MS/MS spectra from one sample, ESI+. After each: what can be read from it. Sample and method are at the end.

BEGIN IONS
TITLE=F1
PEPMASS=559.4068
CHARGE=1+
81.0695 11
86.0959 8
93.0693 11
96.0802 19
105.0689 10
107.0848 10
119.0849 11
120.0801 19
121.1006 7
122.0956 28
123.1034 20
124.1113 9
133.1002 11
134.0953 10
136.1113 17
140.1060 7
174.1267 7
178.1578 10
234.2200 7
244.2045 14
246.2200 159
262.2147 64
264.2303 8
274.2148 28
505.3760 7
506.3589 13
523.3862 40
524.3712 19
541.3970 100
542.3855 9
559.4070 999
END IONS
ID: The ion is C33H55N2O5+. tR 4.7 min.
Peak formulas, by exact mass: 81.0695: C6H9+ | 86.0959: C5H12N+ | 93.0693: C7H9+ | 96.0802: C6H10N+ | 105.0689: C8H9+ | 107.0848: C8H11+ | 119.0849: C9H11+ | 120.0801: C8H10N+ | 121.1006: C9H13+ | 122.0956: C8H12N+ | 124.1113: C8H14N+ | 133.1002: C10H13+ | 134.0953: C9H12N+ | 136.1113: C9H14N+ | 140.1060: C8H14NO+ | 174.1267: C12H16N+ | 178.1578: C12H20N+ | 234.2200: C16H28N+ | 244.2045: C17H26N+ | 246.2200: C17H28N+ | 262.2147: C17H28NO+ | 264.2303: C17H30NO+ | 274.2148: C18H28NO+ | 505.3760: C33H49N2O2+ (loss of 3 H2O) | 506.3589: C33H48NO3+ (loss of 2 H2O + NH3) | 523.3862: C33H51N2O3+ (loss of 2 H2O) | 524.3712: C33H50NO4+ (loss of H2O + NH3) | 541.3970: C33H53N2O4+ (loss of H2O) | 559.4070: C33H55N2O5+ precursor

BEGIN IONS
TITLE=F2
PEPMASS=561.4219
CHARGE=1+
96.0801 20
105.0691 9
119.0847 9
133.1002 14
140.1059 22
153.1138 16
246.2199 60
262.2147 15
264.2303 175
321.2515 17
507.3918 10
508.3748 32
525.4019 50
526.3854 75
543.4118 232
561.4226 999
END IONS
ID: The ion is C33H57N2O5+. tR 4.8 min.
Peak formulas, by exact mass: 96.0801: C6H10N+ | 105.0691: C8H9+ | 119.0847: C9H11+ | 133.1002: C10H13+ | 140.1059: C8H14NO+ | 246.2199: C17H28N+ | 262.2147: C17H28NO+ | 264.2303: C17H30NO+ | 321.2515: C19H33N2O2+ | 507.3918: C33H51N2O2+ (loss of 3 H2O) | 508.3748: C33H50NO3+ (loss of 2 H2O + NH3) | 525.4019: C33H53N2O3+ (loss of 2 H2O) | 526.3854: C33H52NO4+ (loss of H2O + NH3) | 543.4118: C33H55N2O4+ (loss of H2O) | 561.4226: C33H57N2O5+ precursor

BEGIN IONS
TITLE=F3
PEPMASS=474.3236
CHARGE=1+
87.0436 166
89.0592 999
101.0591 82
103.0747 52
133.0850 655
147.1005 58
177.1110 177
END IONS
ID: Likely formula C21H44O10 ([M+NH4]+, ion C21H48NO10+). Likely class: Organooxygen compounds. tR 4.9 min.
Peak formulas, by exact mass: 87.0436: C4H7O2+ | 89.0592: C4H9O2+ | 101.0591: C5H9O2+ | 103.0747: C5H11O2+ | 133.0850: C6H13O3+ | 147.1005: C7H15O3+ | 177.1110: C8H17O4+
Candidates for C21H44O10 [M+NH4]+, with the chance of each: CCOCCOCCOCCOCCOCCOCCOCCOCCOCCOC, p=12% | something else, p=88%

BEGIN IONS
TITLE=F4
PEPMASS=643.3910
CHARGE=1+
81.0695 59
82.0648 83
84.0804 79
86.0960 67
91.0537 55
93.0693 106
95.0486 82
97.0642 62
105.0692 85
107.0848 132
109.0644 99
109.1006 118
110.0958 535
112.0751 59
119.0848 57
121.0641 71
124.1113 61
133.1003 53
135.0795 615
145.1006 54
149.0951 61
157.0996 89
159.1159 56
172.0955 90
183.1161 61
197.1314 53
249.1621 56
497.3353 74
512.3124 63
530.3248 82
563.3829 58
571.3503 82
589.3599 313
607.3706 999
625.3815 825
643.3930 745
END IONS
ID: Likely formula C36H54N2O8 ([M+H]+, ion C36H55N2O8+). tR 5.1 min.
Peak formulas, by exact mass: 81.0695: C6H9+ | 82.0648: C5H8N+ | 84.0804: C5H10N+ | 86.0960: C5H12N+ | 91.0537: C7H7+ | 93.0693: C7H9+ | 95.0486: C6H7O+ | 97.0642: C6H9O+ | 105.0692: C8H9+ | 107.0848: C8H11+ | 109.0644: C7H9O+ | 109.1006: C8H13+ | 110.0958: C7H12N+ | 112.0751: C6H10NO+ | 119.0848: C9H11+ | 121.0641: C8H9O+ | 124.1113: C8H14N+ | 133.1003: C10H13+ | 135.0795: C9H11O+ | 145.1006: C11H13+ | 149.0951: C10H13O+ | 157.0996: C12H13+ | 159.1159: C12H15+ | 172.0955: C8H14NO3+ | 183.1161: C14H15+ | 197.1314: C15H17+ | 249.1621: C19H21+ | 497.3353: C30H45N2O4+ (loss of C6H10O4) | 512.3124: C34H42NO3+ (loss of C2H13NO5) | 571.3503: C36H47N2O4+ (loss of H8O4) | 589.3599: C36H49N2O5+ (loss of 3 H2O) | 607.3706: C36H51N2O6+ (loss of 2 H2O) | 625.3815: C36H53N2O7+ (loss of H2O) | 643.3930: C36H55N2O8+ precursor

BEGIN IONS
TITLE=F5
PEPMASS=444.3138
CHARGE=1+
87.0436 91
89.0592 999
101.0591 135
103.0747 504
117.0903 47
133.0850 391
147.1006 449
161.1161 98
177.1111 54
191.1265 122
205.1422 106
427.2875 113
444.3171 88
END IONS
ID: Likely formula C20H42O9 ([M+NH4]+, ion C20H46NO9+). Likely class: Organooxygen compounds. tR 5.2 min.
Peak formulas, by exact mass: 87.0436: C4H7O2+ | 89.0592: C4H9O2+ | 101.0591: C5H9O2+ | 103.0747: C5H11O2+ | 117.0903: C6H13O2+ | 133.0850: C6H13O3+ | 147.1006: C7H15O3+ | 161.1161: C8H17O3+ | 177.1111: C8H17O4+ | 191.1265: C9H19O4+ | 205.1422: C10H21O4+ | 427.2875: C20H43O9+ (loss of NH3) | 444.3171: C20H46NO9+ precursor

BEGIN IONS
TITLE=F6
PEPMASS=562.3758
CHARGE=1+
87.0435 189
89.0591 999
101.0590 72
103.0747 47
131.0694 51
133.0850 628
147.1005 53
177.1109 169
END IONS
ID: Likely formula C25H52O12 ([M+NH4]+, ion C25H56NO12+). Likely class: Organooxygen compounds. tR 5.2 min.
Peak formulas, by exact mass: 87.0435: C4H7O2+ | 89.0591: C4H9O2+ | 101.0590: C5H9O2+ | 103.0747: C5H11O2+ | 131.0694: C6H11O3+ | 133.0850: C6H13O3+ | 147.1005: C7H15O3+ | 177.1109: C8H17O4+
Candidates for C25H52O12 [M+NH4]+, with the chance of each: CC(C)OCCOCCOCCOCCOCCOCCOCCOCCOCCOCCOCCO, p=6% | CCOCCOCCOCCOCCOCCOCCOCCOCCOCCOCCOCCOC, p=5% | CC(COCCOCCOCCOCCOCCO)OCC(C)OCC(C)OCCOCCOCCO (in silico), p=4% | something else, p=85%

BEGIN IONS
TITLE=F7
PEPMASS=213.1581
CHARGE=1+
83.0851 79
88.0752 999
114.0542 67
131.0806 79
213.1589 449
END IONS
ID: Likely formula C11H20N2O2 ([M+H]+, ion C11H21N2O2+). Likely class: Oxazinanes. tR 5.2 min.
Peak formulas, by exact mass: 83.0851: C6H11+ (loss of C5H10N2O2) | 88.0752: C4H10NO+ (loss of C7H11NO) | 114.0542: C5H8NO2+ (loss of C6H13N) | 131.0806: C5H11N2O2+ (loss of C6H10) | 213.1589: C11H21N2O2+ precursor
Candidates for C11H20N2O2 [M+H]+, with the chance of each: N-cyclohexylmorpholine-4-carboxamide, O=C(NC1CCCCC1)N1CCOCC1, p=43% | something else, p=57%

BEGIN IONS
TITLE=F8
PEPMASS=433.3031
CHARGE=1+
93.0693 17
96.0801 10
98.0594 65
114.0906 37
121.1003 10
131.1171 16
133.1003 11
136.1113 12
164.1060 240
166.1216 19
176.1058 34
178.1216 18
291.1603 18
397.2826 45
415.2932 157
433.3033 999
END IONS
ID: The ion is C25H41N2O4+. tR 5.3 min.
Peak formulas, by exact mass: 93.0693: C7H9+ | 96.0801: C6H10N+ | 98.0594: C5H8NO+ | 114.0906: C6H12NO+ | 121.1003: C9H13+ | 131.1171: C6H15N2O+ | 133.1003: C10H13+ | 136.1113: C9H14N+ | 164.1060: C10H14NO+ | 166.1216: C10H16NO+ | 176.1058: C11H14NO+ | 178.1216: C11H16NO+ | 397.2826: C25H37N2O2+ (loss of 2 H2O) | 415.2932: C25H39N2O3+ (loss of H2O) | 433.3033: C25H41N2O4+ precursor

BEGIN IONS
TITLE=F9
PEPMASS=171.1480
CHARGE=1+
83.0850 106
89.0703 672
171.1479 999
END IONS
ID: Likely formula C9H18N2O ([M+H]+, ion C9H19N2O+). tR 5.3 min.
Peak formulas, by exact mass: 83.0850: C6H11+ (loss of C3H8N2O) | 89.0703: C3H9N2O+ (loss of C6H10) | 171.1479: C9H19N2O+ precursor
Candidates for C9H18N2O [M+H]+, with the chance of each: 2-amino-N-cyclohexylpropanamide, CC(N)C(=O)NC1CCCCC1, p=8% | 2-(methylamino)-N-(1-methylcyclopentyl)acetamide, CNCC(=O)NC1(C)CCCC1, p=4% | 1-Cyclohexyl-3-ethylurea, CCNC(=O)NC1CCCCC1, p=4% | something else, p=84%

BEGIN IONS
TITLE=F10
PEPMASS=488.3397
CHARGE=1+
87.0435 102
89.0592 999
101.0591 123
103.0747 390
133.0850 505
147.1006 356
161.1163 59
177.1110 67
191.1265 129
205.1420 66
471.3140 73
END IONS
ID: Likely formula C22H46O10 ([M+NH4]+, ion C22H50NO10+). Likely class: Organooxygen compounds. tR 5.3 min.
Peak formulas, by exact mass: 87.0435: C4H7O2+ | 89.0592: C4H9O2+ | 101.0591: C5H9O2+ | 103.0747: C5H11O2+ | 133.0850: C6H13O3+ | 147.1006: C7H15O3+ | 161.1163: C8H17O3+ | 177.1110: C8H17O4+ | 191.1265: C9H19O4+ | 205.1420: C10H21O4+ | 471.3140: C22H47O10+ (loss of NH3)
Candidates for C22H46O10 [M+NH4]+, with the chance of each: CCCOCCOCCOCCOCCOCCOCCOCCOCCOCCOC, p=28% | COCCOCCOCCOCCOCCOCCOCCOCCOCCOC(C)C, p=11% | something else, p=61%

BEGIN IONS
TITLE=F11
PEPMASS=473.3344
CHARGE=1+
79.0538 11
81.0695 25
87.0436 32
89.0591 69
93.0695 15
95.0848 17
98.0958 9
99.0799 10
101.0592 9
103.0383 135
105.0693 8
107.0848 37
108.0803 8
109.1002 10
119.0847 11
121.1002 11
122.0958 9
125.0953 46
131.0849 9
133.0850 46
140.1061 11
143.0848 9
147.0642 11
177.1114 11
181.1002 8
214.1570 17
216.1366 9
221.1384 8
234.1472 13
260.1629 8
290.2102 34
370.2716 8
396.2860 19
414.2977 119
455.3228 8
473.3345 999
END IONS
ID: The ion is C28H45N2O4+. tR 5.4 min.
Peak formulas, by exact mass: 79.0538: C6H7+ | 81.0695: C6H9+ | 87.0436: C4H7O2+ | 93.0695: C7H9+ | 95.0848: C7H11+ | 98.0958: C6H12N+ | 99.0799: C6H11O+ | 101.0592: C5H9O2+ | 103.0383: C4H7O3+ | 105.0693: C8H9+ | 107.0848: C8H11+ | 108.0803: C7H10N+ | 109.1002: C8H13+ | 119.0847: C9H11+ | 121.1002: C9H13+ | 122.0958: C8H12N+ | 125.0953: C8H13O+ | 131.0849: C10H11+ | 140.1061: C8H14NO+ | 143.0848: C11H11+ | 147.0642: C6H11O4+ | 181.1002: C14H13+ | 214.1570: C15H20N+ | 216.1366: C14H18NO+ | 234.1472: C14H20NO2+ | 260.1629: C16H22NO2+ | 290.2102: C18H28NO2+ (loss of C10H17NO2) | 370.2716: C24H36NO2+ (loss of C4H9NO2) | 396.2860: C26H38NO2+ (loss of C2H7NO2) | 414.2977: C26H40NO3+ (loss of C2H5NO) | 455.3228: C28H43N2O3+ (loss of H2O) | 473.3345: C28H45N2O4+ precursor

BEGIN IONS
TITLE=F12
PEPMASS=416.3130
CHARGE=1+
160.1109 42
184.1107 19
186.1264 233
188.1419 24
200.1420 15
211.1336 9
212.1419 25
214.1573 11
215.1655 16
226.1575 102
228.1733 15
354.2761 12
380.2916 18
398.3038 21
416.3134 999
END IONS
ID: The ion is C26H42NO3+. tR 5.4 min.
Peak formulas, by exact mass: 160.1109: C11H14N+ | 184.1107: C13H14N+ | 186.1264: C13H16N+ | 188.1419: C13H18N+ | 200.1420: C14H18N+ | 212.1419: C15H18N+ | 214.1573: C15H20N+ | 226.1575: C16H20N+ (loss of C10H22O3) | 228.1733: C16H22N+ (loss of C10H20O3) | 354.2761: C24H36NO+ (loss of C2H6O2) | 380.2916: C26H38NO+ (loss of 2 H2O) | 398.3038: C26H40NO2+ (loss of H2O) | 416.3134: C26H42NO3+ precursor

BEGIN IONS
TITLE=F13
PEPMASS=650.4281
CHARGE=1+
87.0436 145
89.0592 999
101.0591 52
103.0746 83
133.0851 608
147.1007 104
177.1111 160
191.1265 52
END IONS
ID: Likely formula C29H60O14 ([M+NH4]+, ion C29H64NO14+). Likely class: Organooxygen compounds. tR 5.4 min.
Peak formulas, by exact mass: 87.0436: C4H7O2+ | 89.0592: C4H9O2+ | 101.0591: C5H9O2+ | 103.0746: C5H11O2+ | 133.0851: C6H13O3+ | 147.1007: C7H15O3+ | 177.1111: C8H17O4+ | 191.1265: C9H19O4+

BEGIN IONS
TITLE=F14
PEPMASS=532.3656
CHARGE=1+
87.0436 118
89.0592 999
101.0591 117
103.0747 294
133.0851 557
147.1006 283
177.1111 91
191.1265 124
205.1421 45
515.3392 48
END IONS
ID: Likely formula C24H50O11 ([M+NH4]+, ion C24H54NO11+). Likely class: Organooxygen compounds. tR 5.4 min.
Peak formulas, by exact mass: 87.0436: C4H7O2+ | 89.0592: C4H9O2+ | 101.0591: C5H9O2+ | 103.0747: C5H11O2+ | 133.0851: C6H13O3+ | 147.1006: C7H15O3+ | 177.1111: C8H17O4+ | 191.1265: C9H19O4+ | 205.1421: C10H21O4+ | 515.3392: C24H51O11+ (loss of NH3)
Candidates for C24H50O11 [M+NH4]+, with the chance of each: COCCOCCOCCOCCOCCOCCOCCOCCOCCOCCOC(C)C, p=11% | something else, p=89%

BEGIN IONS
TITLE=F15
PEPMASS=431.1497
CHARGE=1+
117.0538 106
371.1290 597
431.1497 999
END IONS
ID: Likely formula C17H28O11 ([M+Na]+, ion C17H28NaO11+). tR 5.4 min.
Peak formulas, by exact mass: 117.0538: C5H9O3+ | 371.1290: C15H24NaO9+ (loss of C2H4O2) | 431.1497: C17H28NaO11+ precursor
Candidates for C17H28O11 [M+Na]+, with the chance of each: CC(=O)OCC(COCC(CO)OCC(COC(C)=O)OC(C)=O)OC(C)=O, p=20% | CC(=O)OCC(COCC(O)COCC(COC(C)=O)OC(C)=O)OC(C)=O (in silico), p=13% | CC(=O)OCC(COCC(CO)OC(C)=O)OCC(COC(C)=O)OC(C)=O, p=9% | something else, p=58%

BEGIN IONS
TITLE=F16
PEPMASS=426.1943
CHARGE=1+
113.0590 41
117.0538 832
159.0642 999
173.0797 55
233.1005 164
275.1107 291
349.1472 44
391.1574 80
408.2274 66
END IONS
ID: Likely formula C17H28O11 ([M+NH4]+, ion C17H32NO11+). tR 5.5 min.
Peak formulas, by exact mass: 113.0590: C6H9O2+ | 117.0538: C5H9O3+ | 159.0642: C7H11O4+ | 173.0797: C8H13O4+ | 233.1005: C10H17O6+ (loss of C7H15NO5) | 275.1107: C12H19O7+ (loss of C5H13NO4) | 349.1472: C15H25O9+ (loss of C2H7NO2) | 391.1574: C17H27O10+ (loss of H2O + NH3)

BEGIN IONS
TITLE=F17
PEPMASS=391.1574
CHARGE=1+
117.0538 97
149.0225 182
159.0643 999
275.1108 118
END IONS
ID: Level 4: C17H26O10 | [M+H]+. tR 5.5 min.
Peak formulas, by exact mass: 117.0538: C5H9O3+ | 149.0225: C8H5O3+ | 159.0643: C7H11O4+ | 275.1108: C12H19O7+ (loss of C5H8O3)

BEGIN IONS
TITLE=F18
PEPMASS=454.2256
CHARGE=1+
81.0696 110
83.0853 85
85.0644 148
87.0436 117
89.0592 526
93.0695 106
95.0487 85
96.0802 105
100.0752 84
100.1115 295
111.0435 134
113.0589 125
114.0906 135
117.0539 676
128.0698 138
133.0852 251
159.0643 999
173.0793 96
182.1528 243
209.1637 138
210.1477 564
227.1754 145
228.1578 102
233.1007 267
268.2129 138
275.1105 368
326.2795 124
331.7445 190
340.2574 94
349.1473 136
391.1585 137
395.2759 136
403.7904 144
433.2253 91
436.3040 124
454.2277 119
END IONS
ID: The ion is C19H36NO11+. tR 5.5 min.
Peak formulas, by exact mass: 81.0696: C6H9+ | 83.0853: C6H11+ | 85.0644: C5H9O+ | 87.0436: C4H7O2+ | 89.0592: C4H9O2+ | 93.0695: C7H9+ | 95.0487: C6H7O+ | 111.0435: C6H7O2+ | 113.0589: C6H9O2+ | 117.0539: C5H9O3+ | 133.0852: C6H13O3+ | 159.0643: C7H11O4+ | 173.0793: C8H13O4+ | 182.1528: C11H20NO+ | 210.1477: C12H20NO2+ | 228.1578: C12H22NO3+ | 233.1007: C10H17O6+ | 275.1105: C12H19O7+ (loss of C7H17NO4) | 349.1473: C15H25O9+ (loss of C4H11NO2) | 454.2277: C19H36NO11+ precursor

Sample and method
Source given for the study: environmental samples
MS platform: Q Exactive
Time: time point A
Bloom: 2
Material: sea spray aerosol
Setting: BEAST 2018 mesocosm experiment
Title: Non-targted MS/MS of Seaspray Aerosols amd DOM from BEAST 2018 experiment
Tags: DOM, Seaspray, Aerosol
MassIVE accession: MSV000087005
